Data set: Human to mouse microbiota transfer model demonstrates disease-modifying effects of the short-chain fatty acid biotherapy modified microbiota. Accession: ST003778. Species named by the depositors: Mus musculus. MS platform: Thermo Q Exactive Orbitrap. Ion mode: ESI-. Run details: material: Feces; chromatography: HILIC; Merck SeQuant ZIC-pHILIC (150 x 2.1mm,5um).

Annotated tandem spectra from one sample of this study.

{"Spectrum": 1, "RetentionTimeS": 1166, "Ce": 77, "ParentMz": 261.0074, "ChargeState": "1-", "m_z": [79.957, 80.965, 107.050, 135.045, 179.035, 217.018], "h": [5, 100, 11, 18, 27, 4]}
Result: Composition C9H9O7S-; not identified further. Estimated probability 0.99.
Assigned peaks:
- 80.965: HO3S-
- 107.050: C7H7O-
- 135.045: C8H7O2-
- 179.035: C9H7O4- (H2O3S lost)

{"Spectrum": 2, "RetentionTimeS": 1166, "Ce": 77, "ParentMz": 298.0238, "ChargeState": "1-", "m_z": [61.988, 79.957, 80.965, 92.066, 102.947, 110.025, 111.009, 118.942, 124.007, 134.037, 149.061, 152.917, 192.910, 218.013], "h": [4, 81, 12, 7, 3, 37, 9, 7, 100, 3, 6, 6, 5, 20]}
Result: Ion C8H12NO9S-, likely [M-H]- of C8H13NO9S; structure open. Estimated probability 0.99.
Possible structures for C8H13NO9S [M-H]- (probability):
- O=C(O)CC(O)(CC(=O)NCCS(=O)(=O)O)C(=O)O (in silico) (0.09)
- O=C(O)CC(O)(CC(=O)O)C(=O)NCCS(=O)(=O)O (in silico) (0.05)
- something else (0.86)
Assigned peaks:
- 80.965: HO3S-
- 110.025: C5H4NO2-
- 111.009: C5H3O3-
- 124.007: C2H6NO3S-
- 218.013: C7H8NO5S- (CH4O4 lost)

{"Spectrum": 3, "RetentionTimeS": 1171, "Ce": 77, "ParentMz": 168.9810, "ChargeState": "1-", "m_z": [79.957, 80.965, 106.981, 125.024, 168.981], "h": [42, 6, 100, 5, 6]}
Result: Ion C3H5O6S-, likely [M-H]- of C3H6O6S; structure open. Estimated probability 0.99.
Possible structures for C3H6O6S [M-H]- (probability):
- 3-sulfolactic acid, O=C(O)C(O)CS(=O)(=O)O (0.25)
- 3-hydroxy-2-sulfopropanoic acid, O=C(O)C(CO)S(=O)(=O)O (in silico) (0.16)
- 3-hydroxy-3-sulfopropanoic acid, O=C(O)CC(O)S(=O)(=O)O (0.04)
- something else (0.55)
Assigned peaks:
- 80.965: HO3S- (C3H4O3 lost)
- 106.981: C2H3O3S- (CH2O3 lost)
- 168.981: C3H5O6S- (precursor)

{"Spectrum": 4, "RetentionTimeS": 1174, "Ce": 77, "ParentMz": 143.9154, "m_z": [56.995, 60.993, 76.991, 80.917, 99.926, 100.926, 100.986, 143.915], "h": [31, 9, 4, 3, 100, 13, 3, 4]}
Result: Unknown.

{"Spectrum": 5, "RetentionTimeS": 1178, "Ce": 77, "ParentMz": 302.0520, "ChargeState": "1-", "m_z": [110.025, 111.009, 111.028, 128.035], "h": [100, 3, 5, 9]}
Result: Ion C11H12NO9-, likely [M-H]- of C11H13NO9; structure open. Class: Carboxylic acids and derivatives. Estimated probability 0.95.
Possible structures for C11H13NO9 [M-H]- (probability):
- O=C(O)CCC(C(=O)O)N1C(=O)CC(O)(CC(=O)O)C1=O (0.12)
- O=C(O)C=C(CC(=O)NC(CCC(=O)O)C(=O)O)C(=O)O (in silico) (0.11)
- something else (0.77)
Assigned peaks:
- 110.025: C5H4NO2-
- 128.035: C5H6NO3-

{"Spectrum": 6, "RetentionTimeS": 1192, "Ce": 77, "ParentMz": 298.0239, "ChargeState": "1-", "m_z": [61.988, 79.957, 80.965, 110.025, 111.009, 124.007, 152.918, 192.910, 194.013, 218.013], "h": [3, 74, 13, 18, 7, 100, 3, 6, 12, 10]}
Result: Ion C8H12NO9S-, likely [M-H]- of C8H13NO9S; structure open. Estimated probability 0.99.
Possible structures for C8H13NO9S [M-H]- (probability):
- O=C(O)CC(O)(CC(=O)NCCS(=O)(=O)O)C(=O)O (in silico) (0.09)
- O=C(O)CC(O)(CC(=O)O)C(=O)NCCS(=O)(=O)O (in silico) (0.05)
- something else (0.86)
Assigned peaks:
- 80.965: HO3S-
- 110.025: C5H4NO2-
- 111.009: C5H3O3-
- 124.007: C2H6NO3S-
- 194.013: C5H8NO5S-
- 218.013: C7H8NO5S- (CH4O4 lost)

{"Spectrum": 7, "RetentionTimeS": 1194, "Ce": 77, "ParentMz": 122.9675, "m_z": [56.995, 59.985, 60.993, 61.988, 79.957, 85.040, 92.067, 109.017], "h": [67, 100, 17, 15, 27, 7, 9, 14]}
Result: No confident match or formula.

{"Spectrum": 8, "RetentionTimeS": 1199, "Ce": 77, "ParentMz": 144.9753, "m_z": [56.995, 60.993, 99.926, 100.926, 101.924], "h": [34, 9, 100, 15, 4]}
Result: No annotation.

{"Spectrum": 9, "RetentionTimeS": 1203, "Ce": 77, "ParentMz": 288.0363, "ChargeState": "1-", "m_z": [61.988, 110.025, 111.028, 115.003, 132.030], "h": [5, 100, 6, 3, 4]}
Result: Ion C10H10NO9-, likely [M-H]- of C10H11NO9; structure open. Class: Carboxylic acids and derivatives. Estimated probability 0.97.
Possible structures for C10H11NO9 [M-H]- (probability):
- O=C(O)CC(C(=O)O)N1C(=O)CC(O)(CC(=O)O)C1=O (0.08)
- O=C(O)C=C(CC(=O)NC(CC(=O)O)C(=O)O)C(=O)O (in silico) (0.04)
- O=C(O)C=C(CC(=O)O)C(=O)NC(CC(=O)O)C(=O)O (in silico) (0.03)
- something else (0.85)
Assigned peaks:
- 110.025: C5H4NO2-

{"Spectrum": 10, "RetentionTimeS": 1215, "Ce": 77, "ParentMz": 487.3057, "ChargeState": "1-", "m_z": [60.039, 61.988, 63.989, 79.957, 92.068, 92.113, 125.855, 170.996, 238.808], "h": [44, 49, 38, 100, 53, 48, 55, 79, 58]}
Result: Unknown.

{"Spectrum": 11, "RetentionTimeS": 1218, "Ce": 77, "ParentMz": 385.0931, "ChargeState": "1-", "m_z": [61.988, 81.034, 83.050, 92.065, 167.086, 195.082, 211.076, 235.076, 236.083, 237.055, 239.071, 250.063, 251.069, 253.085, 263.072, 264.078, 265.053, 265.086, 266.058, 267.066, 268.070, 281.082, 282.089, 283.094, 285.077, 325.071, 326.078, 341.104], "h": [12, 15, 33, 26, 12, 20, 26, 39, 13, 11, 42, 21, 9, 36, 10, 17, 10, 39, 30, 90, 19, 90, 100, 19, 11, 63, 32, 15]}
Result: Composition C20H17O8-; not identified further. Estimated probability 0.99.
Assigned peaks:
- 81.034: C5H5O-
- 83.050: C5H7O-
- 167.086: C13H11-
- 195.082: C14H11O-
- 211.076: C14H11O2-
- 235.076: C16H11O2-
- 237.055: C15H9O3-
- 239.071: C15H11O3-
- 250.063: C16H10O3-•
- 264.078: C17H12O3-•
- 265.086: C17H13O3-
- 266.058: C16H10O4-•
- 267.066: C16H11O4-
- 281.082: C17H13O4-
- 282.089: C17H14O4-•
- 285.077: C16H13O5-
- 325.071: C18H13O6- (C2H4O2 lost)
- 326.078: C18H14O6-•

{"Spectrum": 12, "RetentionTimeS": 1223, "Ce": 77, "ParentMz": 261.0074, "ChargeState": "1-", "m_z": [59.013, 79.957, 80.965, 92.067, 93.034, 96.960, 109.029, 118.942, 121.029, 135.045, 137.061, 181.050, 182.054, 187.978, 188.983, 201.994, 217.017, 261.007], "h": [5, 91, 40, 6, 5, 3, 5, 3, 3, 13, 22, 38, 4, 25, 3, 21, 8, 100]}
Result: Ion C9H9O7S-, likely [M-H]- of C9H10O7S; structure open. Estimated probability 1.00.
Assigned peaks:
- 59.013: C2H3O2-
- 80.965: HO3S-
- 93.034: C6H5O-
- 109.029: C6H5O2-
- 135.045: C8H7O2-
- 137.061: C8H9O2-
- 181.050: C9H9O4- (SO3 lost)
- 187.978: C6H4O5S-•
- 201.994: C7H6O5S-•
- 217.017: C8H9O5S- (CO2 lost)
- 261.007: C9H9O7S- (precursor)

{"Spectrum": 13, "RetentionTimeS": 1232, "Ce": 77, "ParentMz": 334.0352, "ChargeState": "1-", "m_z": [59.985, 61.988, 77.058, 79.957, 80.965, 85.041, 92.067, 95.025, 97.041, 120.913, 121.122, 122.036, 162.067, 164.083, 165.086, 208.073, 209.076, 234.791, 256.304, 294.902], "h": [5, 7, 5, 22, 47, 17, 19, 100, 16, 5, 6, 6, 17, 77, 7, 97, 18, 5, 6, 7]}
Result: Formula C10H13N3O8S ([M-H]-), rings plus double bonds: 6. No structure assigned.
Assigned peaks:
- 80.965: HO3S-
- 85.041: C3H5N2O-
- 95.025: C4H3N2O-
- 97.041: C4H5N2O-
- 122.036: C5H4N3O-
- 162.067: C8H8N3O-
- 164.083: C8H10N3O-
- 208.073: C9H10N3O3-

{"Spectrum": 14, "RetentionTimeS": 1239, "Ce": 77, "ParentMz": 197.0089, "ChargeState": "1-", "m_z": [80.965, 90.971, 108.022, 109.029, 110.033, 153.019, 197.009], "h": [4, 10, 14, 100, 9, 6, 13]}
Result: Ion C8H5O6-, likely [M-H]- of C8H6O6; structure open. Class: Benzene and substituted derivatives. Estimated probability 0.95.
Assigned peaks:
- 108.022: C6H4O2-•
- 109.029: C6H5O2- (C2O4 lost)
- 153.019: C7H5O4- (CO2 lost)
- 197.009: C8H5O6- (precursor)

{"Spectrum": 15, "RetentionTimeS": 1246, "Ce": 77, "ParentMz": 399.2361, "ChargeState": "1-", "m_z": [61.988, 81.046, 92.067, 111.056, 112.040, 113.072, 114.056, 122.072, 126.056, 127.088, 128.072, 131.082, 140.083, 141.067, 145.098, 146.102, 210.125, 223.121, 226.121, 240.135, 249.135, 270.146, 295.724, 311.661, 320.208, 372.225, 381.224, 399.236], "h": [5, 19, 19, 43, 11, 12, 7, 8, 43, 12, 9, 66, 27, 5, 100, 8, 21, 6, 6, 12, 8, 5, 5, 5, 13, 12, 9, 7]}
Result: Ion formula probably C17H31N6O5-. Estimated probability 0.58.
Assigned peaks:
- 81.046: C4H5N2-
- 111.056: C5H7N2O-
- 112.040: C5H6NO2-
- 113.072: C5H9N2O-
- 114.056: C5H8NO2-
- 122.072: C6H8N3-
- 126.056: C6H8NO2-
- 127.088: C6H11N2O-
- 128.072: C6H10NO2-
- 131.082: C5H11N2O2-
- 140.083: C6H10N3O-
- 141.067: C6H9N2O2-
- 145.098: C6H13N2O2-
- 210.125: C10H16N3O2-
- 240.135: C11H18N3O3-
- 249.135: C12H17N4O2-
- 270.146: C12H20N3O4-
- 320.208: C16H26N5O2- (CH5NO3 lost)
- 372.225: C16H30N5O5- (HCN lost)
- 381.224: C17H29N6O4- (H2O lost)
- 399.236: C17H31N6O5- (precursor)

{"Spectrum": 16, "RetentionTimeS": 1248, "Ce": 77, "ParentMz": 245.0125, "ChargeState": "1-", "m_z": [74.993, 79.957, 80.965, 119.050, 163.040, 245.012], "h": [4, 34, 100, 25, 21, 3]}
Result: Composition C9H9O6S-; not identified further. Estimated probability 0.99.
Assigned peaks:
- 80.965: HO3S-
- 119.050: C8H7O-
- 163.040: C9H7O3- (H2O3S lost)
- 245.012: C9H9O6S- (precursor)

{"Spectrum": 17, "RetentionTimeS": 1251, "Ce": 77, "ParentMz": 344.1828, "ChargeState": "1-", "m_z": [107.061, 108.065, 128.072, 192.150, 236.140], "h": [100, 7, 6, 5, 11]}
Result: Formula only (level 4): C15H27N3O6, [M-H]-.
Assigned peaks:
- 107.061: C6H7N2-
- 128.072: C6H10NO2-
- 192.150: C11H18N3-
- 236.140: C12H18N3O2-

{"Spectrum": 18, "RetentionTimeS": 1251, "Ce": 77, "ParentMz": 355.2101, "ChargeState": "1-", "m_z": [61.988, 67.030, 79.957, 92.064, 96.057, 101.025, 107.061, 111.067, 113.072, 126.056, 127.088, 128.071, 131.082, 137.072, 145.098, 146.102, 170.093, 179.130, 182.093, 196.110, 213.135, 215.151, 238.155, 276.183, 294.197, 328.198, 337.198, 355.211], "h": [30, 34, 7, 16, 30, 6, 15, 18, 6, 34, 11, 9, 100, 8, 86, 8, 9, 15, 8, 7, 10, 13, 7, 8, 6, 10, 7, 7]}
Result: Level 4: C15H27N6O4-.
Assigned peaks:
- 67.030: C3H3N2-
- 96.057: C4H6N3-
- 101.025: C4H5O3-
- 107.061: C6H7N2-
- 111.067: C4H7N4-
- 113.072: C5H9N2O-
- 126.056: C6H8NO2-
- 127.088: C6H11N2O-
- 128.071: C6H10NO2-
- 131.082: C5H11N2O2-
- 137.072: C7H9N2O-
- 145.098: C6H13N2O2-
- 170.093: C7H12N3O2-
- 179.130: C9H15N4-
- 182.093: C8H12N3O2-
- 213.135: C9H17N4O2-
- 215.151: C9H19N4O2-
- 238.155: C12H20N3O2-
- 276.183: C14H22N5O- (CH5NO3 lost)
- 328.198: C14H26N5O4- (HCN lost)
- 337.198: C15H25N6O3- (H2O lost)
- 355.211: C15H27N6O4- (precursor)

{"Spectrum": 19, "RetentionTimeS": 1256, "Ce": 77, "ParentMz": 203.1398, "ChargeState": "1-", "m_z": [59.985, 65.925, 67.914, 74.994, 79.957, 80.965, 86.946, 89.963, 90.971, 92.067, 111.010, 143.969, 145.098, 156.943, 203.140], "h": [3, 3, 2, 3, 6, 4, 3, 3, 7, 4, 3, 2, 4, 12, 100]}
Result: Not annotated.

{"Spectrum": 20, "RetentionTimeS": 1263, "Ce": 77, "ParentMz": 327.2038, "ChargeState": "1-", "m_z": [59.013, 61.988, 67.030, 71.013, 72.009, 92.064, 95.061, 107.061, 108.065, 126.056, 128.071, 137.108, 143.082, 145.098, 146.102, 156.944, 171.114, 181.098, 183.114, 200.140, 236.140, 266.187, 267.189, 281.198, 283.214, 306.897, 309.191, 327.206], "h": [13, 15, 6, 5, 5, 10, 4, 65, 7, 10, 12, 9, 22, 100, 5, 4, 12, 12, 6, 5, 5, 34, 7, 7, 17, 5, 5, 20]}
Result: Composition C15H27N4O4-; not identified further. Estimated probability 0.97.
Assigned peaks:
- 59.013: C2H3O2-
- 67.030: C3H3N2-
- 71.013: C3H3O2-
- 72.009: C2H2NO2-
- 95.061: C5H7N2-
- 107.061: C6H7N2-
- 126.056: C6H8NO2-
- 128.071: C6H10NO2-
- 137.108: C8H13N2-
- 143.082: C6H11N2O2-
- 145.098: C6H13N2O2-
- 171.114: C8H15N2O2-
- 181.098: C9H13N2O2-
- 183.114: C9H15N2O2-
- 200.140: C9H18N3O2-
- 236.140: C12H18N3O2- (C3H9NO2 lost)
- 266.187: C14H24N3O2- (CH3NO2 lost)
- 281.198: C14H25N4O2- (CH2O2 lost)
- 283.214: C14H27N4O2- (CO2 lost)
- 327.206: C15H27N4O4- (precursor)

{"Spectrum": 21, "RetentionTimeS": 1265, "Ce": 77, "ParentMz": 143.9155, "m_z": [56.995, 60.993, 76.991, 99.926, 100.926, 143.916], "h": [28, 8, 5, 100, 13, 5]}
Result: Unassigned.

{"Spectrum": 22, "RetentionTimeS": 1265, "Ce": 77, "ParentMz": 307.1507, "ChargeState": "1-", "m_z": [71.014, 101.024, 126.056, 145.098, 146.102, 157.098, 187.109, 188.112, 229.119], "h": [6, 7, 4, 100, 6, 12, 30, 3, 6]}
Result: Composition C12H23N2O7-; not identified further. Class: Carboxylic acids and derivatives. Estimated probability 1.00.
Assigned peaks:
- 71.014: C3H3O2-
- 101.024: C4H5O3-
- 126.056: C6H8NO2-
- 145.098: C6H13N2O2-
- 157.098: C7H13N2O2-
- 187.109: C8H15N2O3-
- 229.119: C10H17N2O4- (C2H6O3 lost)
